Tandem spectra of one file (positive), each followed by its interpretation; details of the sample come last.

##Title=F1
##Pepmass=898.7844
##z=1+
1. mz = 53.0370 | intensity = 10.3
2. mz = 81.0690 | intensity = 6.1 | assignment = C6H9+
3. mz = 95.0854 | intensity = 7.6 | assignment = C7H11+
4. mz = 135.1168 | intensity = 7.0 | assignment = C10H15+
5. mz = 137.0952 | intensity = 15.7 | assignment = C9H13O+
6. mz = 245.2269 | intensity = 16.8 | assignment = C18H29+
7. mz = 261.2177 | intensity = 8.9
8. mz = 360.3285 | intensity = 9.4
9. mz = 506.6663 | intensity = 18.8
10. mz = 571.4765 | intensity = 6.5
11. mz = 599.5033 | intensity = 62.3 | assignment = C39H67O4+
12. mz = 600.5071 | intensity = 7.8
13. mz = 601.4713 | intensity = 5.7
14. mz = 601.5170 | intensity = 70.4 | assignment = C39H69O4+
15. mz = 602.5311 | intensity = 10.7 | assignment = C35H72NO6+
16. mz = 603.5322 | intensity = 10.2 | assignment = C39H71O4+
17. mz = 631.4835 | intensity = 9.4
18. mz = 637.8215 | intensity = 6.8
19. mz = 831.5675 | intensity = 7.1
20. mz = 881.7539 | intensity = 26.2 | assignment = C57H101O6+
21. mz = 882.7709 | intensity = 12.3
22. mz = 898.7820 | intensity = 100.0 | assignment = precursor
END
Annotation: Level 3: TG 54:5 | C57H100O6 | [M+NH4]+.

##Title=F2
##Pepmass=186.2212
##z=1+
1. mz = 41.0389 | intensity = 7.6
2. mz = 57.0702 | intensity = 32.0 | assignment = C4H9+ (*CCCC)
3. mz = 72.0824 | intensity = 2.7
4. mz = 74.0970 | intensity = 24.2 | assignment = C4H12N+
5. mz = 86.0959 | intensity = 3.4 | assignment = C5H12N+
6. mz = 88.1111 | intensity = 1.8
7. mz = 128.1431 | intensity = 6.1 | assignment = C8H18N+ (*N(CCCC)CCCC)
8. mz = 130.1589 | intensity = 46.0 | assignment = C8H20N+ (*N(CCCC)CCCC)
9. mz = 186.2208 | intensity = 100.0 | assignment = precursor
END
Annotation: Level 2: Tributylamine | C12H27N | [M+H]+ | CCCCN(CCCC)CCCC. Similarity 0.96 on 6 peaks.

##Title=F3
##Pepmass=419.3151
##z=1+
1. mz = 41.0373 | intensity = 5.5
2. mz = 43.0546 | intensity = 16.1 | assignment = C3H7+
3. mz = 57.0696 | intensity = 54.6 | assignment = C4H9+
4. mz = 64.9780 | intensity = 5.6
5. mz = 71.0851 | intensity = 70.8 | assignment = C5H11+
6. mz = 73.0267 | intensity = 7.1
7. mz = 85.1010 | intensity = 48.1 | assignment = C6H13+
8. mz = 149.0226 | intensity = 100.0 | assignment = C8H5O3+
9. mz = 167.8775 | intensity = 7.6
10. mz = 280.8154 | intensity = 5.0
11. mz = 317.1790 | intensity = 4.0
END
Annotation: Level 2: Bis(3,5,5-trimethylhexyl) phthalate | C26H42O4 | [M+H]+ | CC(CCOC(=O)c1ccccc1C(=O)OCCC(C)CC(C)(C)C)CC(C)(C)C A positional isomer or stereoisomer could give the same spectrum. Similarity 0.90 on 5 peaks.

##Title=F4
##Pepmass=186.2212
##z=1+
1. mz = 41.0388 | intensity = 25.4 | assignment = C3H5+
2. mz = 57.0701 | intensity = 35.0 | assignment = C4H9+
3. mz = 72.0819 | intensity = 4.3
4. mz = 74.0967 | intensity = 27.3 | assignment = C4H12N+
5. mz = 86.0937 | intensity = 2.3
6. mz = 128.1423 | intensity = 5.1 | assignment = C8H18N+
7. mz = 130.1592 | intensity = 50.6 | assignment = C8H20N+
8. mz = 186.2210 | intensity = 100.0 | assignment = precursor
END
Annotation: Composition C12H28N+; not identified further. Likely class: Organonitrogen compounds.

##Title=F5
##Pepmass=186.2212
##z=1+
1. mz = 41.0387 | intensity = 11.4
2. mz = 57.0701 | intensity = 42.1 | assignment = C4H9+ (*CCCC)
3. mz = 74.0968 | intensity = 19.1 | assignment = C4H12N+
4. mz = 76.0205 | intensity = 2.4
5. mz = 86.0958 | intensity = 1.4 | assignment = C5H12N+
6. mz = 128.1432 | intensity = 3.1 | assignment = C8H18N+ (*N(CCCC)CCCC)
7. mz = 130.1588 | intensity = 44.8 | assignment = C8H20N+ (*N(CCCC)CCCC)
8. mz = 186.2210 | intensity = 100.0 | assignment = precursor
END
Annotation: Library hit: Tributylamine; C12H27N; [M+H]+; CCCCN(CCCC)CCCC. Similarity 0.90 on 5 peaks.

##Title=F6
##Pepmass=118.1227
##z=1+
1. mz = 44.0495 | intensity = 100.0 | assignment = C2H6N+
2. mz = 45.0337 | intensity = 46.5 | assignment = C2H5O+
3. mz = 46.0646 | intensity = 7.6 | assignment = C2H8N+
4. mz = 58.0647 | intensity = 17.4 | assignment = C3H8N+
5. mz = 59.0725 | intensity = 12.2
6. mz = 72.0802 | intensity = 79.3 | assignment = C4H10N+
7. mz = 74.0960 | intensity = 31.1 | assignment = C4H12N+
8. mz = 90.0906 | intensity = 6.7
9. mz = 100.1114 | intensity = 55.6 | assignment = C6H14N+
10. mz = 118.1218 | intensity = 22.2 | assignment = precursor
END
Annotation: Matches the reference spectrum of N,N-Diethylethanolamine. Formula C6H15NO, ion [M+H]+, structure CCN(CC)CCO. Belongs to Organic nitrogen compounds / Organonitrogen compounds. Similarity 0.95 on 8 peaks.

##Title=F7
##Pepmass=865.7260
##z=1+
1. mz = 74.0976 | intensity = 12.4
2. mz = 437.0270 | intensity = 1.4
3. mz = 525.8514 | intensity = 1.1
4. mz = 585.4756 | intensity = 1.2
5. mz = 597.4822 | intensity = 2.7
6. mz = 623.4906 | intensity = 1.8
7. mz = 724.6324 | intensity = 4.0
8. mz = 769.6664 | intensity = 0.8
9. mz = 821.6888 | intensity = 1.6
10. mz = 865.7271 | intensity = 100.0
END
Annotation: No annotation.

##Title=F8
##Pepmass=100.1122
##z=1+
1. mz = 42.0332 | intensity = 4.0
2. mz = 44.0501 | intensity = 100.0 | assignment = C2H6N+
3. mz = 55.0543 | intensity = 31.5 | assignment = C4H7+
4. mz = 58.0294 | intensity = 38.3
5. mz = 69.0344 | intensity = 4.4
6. mz = 70.0653 | intensity = 5.2 | assignment = C4H8N+
7. mz = 71.9291 | intensity = 6.8
8. mz = 72.0816 | intensity = 44.5
9. mz = 72.9364 | intensity = 9.1
10. mz = 82.0661 | intensity = 8.1
11. mz = 83.0855 | intensity = 14.0 | assignment = C6H11+
12. mz = 100.1117 | intensity = 41.4 | assignment = precursor
END
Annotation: C6H14N+; most likely C6H13N as [M+H]+. No structure assigned.
Ranked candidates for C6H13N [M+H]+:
- CC1CCCCN1 (13%)
- Cyclohexylamine, NC1CCCCC1 (6%)
- 2,5-dimethylpyrrolidine, CC1CCC(C)N1 (3%)
- none of these (78%)

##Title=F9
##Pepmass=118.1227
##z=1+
1. mz = 44.0498 | intensity = 100.0 | assignment = C2H6N+
2. mz = 45.0340 | intensity = 41.4 | assignment = C2H5O+
3. mz = 46.0652 | intensity = 10.8 | assignment = C2H8N+
4. mz = 58.0652 | intensity = 21.0 | assignment = C3H8N+
5. mz = 59.0735 | intensity = 5.7
6. mz = 72.0810 | intensity = 84.7 | assignment = C4H10N+
7. mz = 74.0963 | intensity = 20.6 | assignment = C4H12N+
8. mz = 90.0921 | intensity = 3.0
9. mz = 100.1119 | intensity = 45.1 | assignment = C6H14N+
10. mz = 118.1228 | intensity = 23.0 | assignment = precursor
END
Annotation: Neutral formula C6H15NO ([M+H]+); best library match N,N-Diethylethanolamine, SMILES CCN(CC)CCO. Belongs to Organic nitrogen compounds / Organonitrogen compounds. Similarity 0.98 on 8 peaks.

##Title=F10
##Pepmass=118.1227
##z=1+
1. mz = 44.0502 | intensity = 100.0 | assignment = C2H6N+
2. mz = 45.0341 | intensity = 47.0 | assignment = C2H5O+
3. mz = 46.0661 | intensity = 9.0
4. mz = 58.0656 | intensity = 23.0 | assignment = C3H8N+
5. mz = 59.0729 | intensity = 15.6
6. mz = 72.0809 | intensity = 79.8 | assignment = C4H10N+
7. mz = 74.0970 | intensity = 36.5 | assignment = C4H12N+
8. mz = 100.1120 | intensity = 66.5 | assignment = C6H14N+
9. mz = 118.1227 | intensity = 24.1 | assignment = precursor
END
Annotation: [M+H]+, C6H15NO, CCN(CC)CCO, N,N-Diethylethanolamine [level 2]. Class: Organonitrogen compounds. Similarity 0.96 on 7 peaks.

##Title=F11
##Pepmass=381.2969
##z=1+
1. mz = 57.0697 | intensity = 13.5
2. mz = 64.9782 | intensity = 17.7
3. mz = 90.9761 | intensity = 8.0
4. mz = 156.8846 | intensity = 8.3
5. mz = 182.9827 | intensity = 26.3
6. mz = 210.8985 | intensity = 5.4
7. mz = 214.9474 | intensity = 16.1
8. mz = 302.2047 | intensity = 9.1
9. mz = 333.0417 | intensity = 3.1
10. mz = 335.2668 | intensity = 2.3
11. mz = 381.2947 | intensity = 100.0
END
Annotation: Unknown.

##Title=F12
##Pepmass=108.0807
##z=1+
1. mz = 41.0396 | intensity = 10.6
2. mz = 53.0392 | intensity = 2.5
3. mz = 62.9994 | intensity = 1.0
4. mz = 65.0379 | intensity = 2.5 | assignment = C5H5+
5. mz = 65.0782 | intensity = 0.6
6. mz = 67.0547 | intensity = 15.1 | assignment = C5H7+
7. mz = 67.0856 | intensity = 0.6
8. mz = 79.0534 | intensity = 1.9 | assignment = C6H7+
9. mz = 80.0488 | intensity = 2.6 | assignment = C5H6N+
10. mz = 92.0495 | intensity = 10.1 | assignment = C6H6N+
11. mz = 93.0573 | intensity = 3.3 | assignment = C6H7N+•
12. mz = 106.0658 | intensity = 1.1
13. mz = 108.0803 | intensity = 100.0 | assignment = precursor
END
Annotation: 2,6-Dimethylpyridine, C7H9N, [M+H]+, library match (level 2). SMILES Cc1cccc(C)n1. (Organoheterocyclic compounds / Pyridines and derivatives). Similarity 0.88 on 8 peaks.

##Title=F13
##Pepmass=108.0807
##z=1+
1. mz = 41.0388 | intensity = 4.9 | assignment = C3H5+
2. mz = 42.0344 | intensity = 1.4 | assignment = C2H4N+
3. mz = 65.0386 | intensity = 10.9 | assignment = C5H5+
4. mz = 66.0457 | intensity = 1.3
5. mz = 67.0531 | intensity = 20.5 | assignment = C5H7+
6. mz = 67.9430 | intensity = 0.7
7. mz = 79.0532 | intensity = 3.0 | assignment = C6H7+
8. mz = 80.0489 | intensity = 5.6 | assignment = C5H6N+
9. mz = 81.0564 | intensity = 4.0
10. mz = 81.0690 | intensity = 2.3
11. mz = 91.0489 | intensity = 1.4
12. mz = 92.0233 | intensity = 1.1
13. mz = 92.0488 | intensity = 8.2 | assignment = C6H6N+
14. mz = 93.0561 | intensity = 7.7 | assignment = C6H7N+•
15. mz = 108.0798 | intensity = 100.0 | assignment = precursor
END
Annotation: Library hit: 2,6-Dimethylpyridine; C7H9N; [M+H]+; Cc1cccc(C)n1. The isomer 3,5-Dimethylpyridine (Cc1cncc(C)c1) fits about as well. Belongs to Organoheterocyclic compounds > Pyridines and derivatives. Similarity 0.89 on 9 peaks.

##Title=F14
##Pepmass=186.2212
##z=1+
1. mz = 41.0391 | intensity = 21.4
2. mz = 57.0702 | intensity = 55.5 | assignment = C4H9+ (*CCCC)
3. mz = 74.0966 | intensity = 38.7 | assignment = C4H12N+
4. mz = 86.0956 | intensity = 2.2 | assignment = C5H12N+
5. mz = 128.1431 | intensity = 3.2 | assignment = C8H18N+ (*N(CCCC)CCCC)
6. mz = 130.1589 | intensity = 54.5 | assignment = C8H20N+ (*N(CCCC)CCCC)
7. mz = 186.2215 | intensity = 100.0 | assignment = precursor
END
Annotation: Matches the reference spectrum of Tributylamine. Formula C12H27N, ion [M+H]+, structure CCCCN(CCCC)CCCC. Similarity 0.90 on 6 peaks.

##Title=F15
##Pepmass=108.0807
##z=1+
1. mz = 41.0383 | intensity = 7.8 | assignment = C3H5+
2. mz = 65.0381 | intensity = 12.9 | assignment = C5H5+
3. mz = 67.0540 | intensity = 30.0 | assignment = C5H7+
4. mz = 81.0560 | intensity = 4.8
5. mz = 81.0663 | intensity = 1.9
6. mz = 92.0488 | intensity = 16.5 | assignment = C6H6N+
7. mz = 93.0571 | intensity = 9.0 | assignment = C6H7N+•
8. mz = 106.0616 | intensity = 0.9
9. mz = 108.0801 | intensity = 100.0 | assignment = precursor
END
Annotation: Neutral formula C7H9N ([M+H]+); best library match 2,6-Dimethylpyridine, SMILES Cc1cccc(C)n1. Could also be 3,5-Dimethylpyridine (Cc1cncc(C)c1). Belongs to Organoheterocyclic compounds > Pyridines and derivatives. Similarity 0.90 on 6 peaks.

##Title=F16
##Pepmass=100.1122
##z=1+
1. mz = 41.0383 | intensity = 7.8 | assignment = C3H5+
2. mz = 43.0179 | intensity = 3.1
3. mz = 43.0545 | intensity = 4.9 | assignment = C3H7+
4. mz = 44.0502 | intensity = 100.0 | assignment = C2H6N+
5. mz = 55.0544 | intensity = 47.3 | assignment = C4H7+
6. mz = 56.0491 | intensity = 11.3 | assignment = C3H6N+
7. mz = 58.0284 | intensity = 37.3
8. mz = 58.0653 | intensity = 3.7
9. mz = 69.0338 | intensity = 14.2
10. mz = 70.0637 | intensity = 4.2
11. mz = 71.9297 | intensity = 23.2
12. mz = 72.0809 | intensity = 59.5 | assignment = C4H10N+
13. mz = 72.9355 | intensity = 3.9
14. mz = 100.1108 | intensity = 19.9 | assignment = precursor
END
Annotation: C6H14N+; most likely C6H13N as [M+H]+. No structure assigned.
Ranked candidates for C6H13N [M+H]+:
- CC1CCCCN1 (13%)
- Cyclohexylamine, NC1CCCCC1 (6%)
- 2,5-dimethylpyrrolidine, CC1CCC(C)N1 (3%)
- none of these (78%)

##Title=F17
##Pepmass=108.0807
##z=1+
1. mz = 41.0381 | intensity = 7.1 | assignment = C3H5+
2. mz = 42.0346 | intensity = 1.1 | assignment = C2H4N+
3. mz = 55.0411 | intensity = 3.8
4. mz = 55.0578 | intensity = 0.6
5. mz = 55.9335 | intensity = 1.0
6. mz = 65.0387 | intensity = 10.7 | assignment = C5H5+
7. mz = 66.9464 | intensity = 2.0
8. mz = 67.0540 | intensity = 18.6 | assignment = C5H7+
9. mz = 77.0366 | intensity = 3.2
10. mz = 79.0524 | intensity = 3.4
11. mz = 80.0496 | intensity = 8.7 | assignment = C5H6N+
12. mz = 81.0566 | intensity = 4.4
13. mz = 92.0485 | intensity = 15.8 | assignment = C6H6N+
14. mz = 93.0559 | intensity = 0.6
15. mz = 108.0800 | intensity = 100.0 | assignment = precursor
END
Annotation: Tentative: 2,6-Dimethylpyridine (C7H9N, [M+H]+), n1c(C)cccc1C, or a close isomer. (Organoheterocyclic compounds / Pyridines and derivatives). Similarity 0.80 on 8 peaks.

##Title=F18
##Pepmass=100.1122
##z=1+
1. mz = 41.0390 | intensity = 14.0 | assignment = C3H5+
2. mz = 44.0500 | intensity = 100.0 | assignment = C2H6N+
3. mz = 55.0546 | intensity = 26.6 | assignment = C4H7+
4. mz = 55.9349 | intensity = 3.8
5. mz = 56.0491 | intensity = 4.1 | assignment = C3H6N+
6. mz = 58.0289 | intensity = 56.9
7. mz = 58.0654 | intensity = 4.6 | assignment = C3H8N+
8. mz = 69.0344 | intensity = 4.6
9. mz = 70.0657 | intensity = 8.1 | assignment = C4H8N+
10. mz = 71.9294 | intensity = 25.7
11. mz = 72.0811 | intensity = 49.2 | assignment = C4H10N+
12. mz = 83.0853 | intensity = 4.1 | assignment = C6H11+
13. mz = 100.1121 | intensity = 31.8 | assignment = precursor
END
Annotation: C6H14N+; most likely C6H13N as [M+H]+. No structure assigned.
Ranked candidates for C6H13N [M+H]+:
- CC1CCCCN1 (13%)
- Cyclohexylamine, NC1CCCCC1 (6%)
- 2,5-dimethylpyrrolidine, CC1CCC(C)N1 (3%)
- none of these (78%)

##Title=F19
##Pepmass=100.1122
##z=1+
1. mz = 41.0389 | intensity = 3.8
2. mz = 42.0348 | intensity = 9.7
3. mz = 44.0501 | intensity = 100.0 | assignment = C2H6N+
4. mz = 55.0541 | intensity = 26.7 | assignment = C4H7+
5. mz = 55.9352 | intensity = 3.5
6. mz = 58.0296 | intensity = 72.9
7. mz = 69.0341 | intensity = 9.7
8. mz = 70.0652 | intensity = 5.6 | assignment = C4H8N+
9. mz = 71.0491 | intensity = 4.8
10. mz = 72.0805 | intensity = 21.6 | assignment = C4H10N+
11. mz = 72.9374 | intensity = 5.7
12. mz = 82.0650 | intensity = 5.1
13. mz = 83.0857 | intensity = 3.0
14. mz = 98.0597 | intensity = 3.2
15. mz = 100.1112 | intensity = 22.8 | assignment = precursor
END
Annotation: C6H14N+; most likely C6H13N as [M+H]+. No structure assigned.
Ranked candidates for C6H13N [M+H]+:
- CC1CCCCN1 (13%)
- Cyclohexylamine, NC1CCCCC1 (6%)
- 2,5-dimethylpyrrolidine, CC1CCC(C)N1 (3%)
- none of these (78%)

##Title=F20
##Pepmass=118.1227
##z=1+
1. mz = 44.0499 | intensity = 100.0 | assignment = C2H6N+
2. mz = 45.0341 | intensity = 44.9 | assignment = C2H5O+
3. mz = 46.0652 | intensity = 6.6 | assignment = C2H8N+
4. mz = 58.0653 | intensity = 19.8 | assignment = C3H8N+
5. mz = 59.0728 | intensity = 6.2
6. mz = 70.0648 | intensity = 3.3 | assignment = C4H8N+
7. mz = 72.0807 | intensity = 86.6 | assignment = C4H10N+
8. mz = 74.0965 | intensity = 32.6 | assignment = C4H12N+
9. mz = 100.1120 | intensity = 48.9 | assignment = C6H14N+
10. mz = 118.1227 | intensity = 32.1 | assignment = precursor
END
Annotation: [M+H]+ of N,N-Diethylethanolamine (C6H15NO); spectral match. CCN(CC)CCO. Compound class: Organonitrogen compounds. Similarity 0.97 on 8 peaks.

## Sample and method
Organism or sample type: Homo sapiens
Instrument: 6545 Q-TOF LC/MS
Dataset: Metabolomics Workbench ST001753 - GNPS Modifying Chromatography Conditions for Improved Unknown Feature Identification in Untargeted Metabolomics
Tags: GNPS
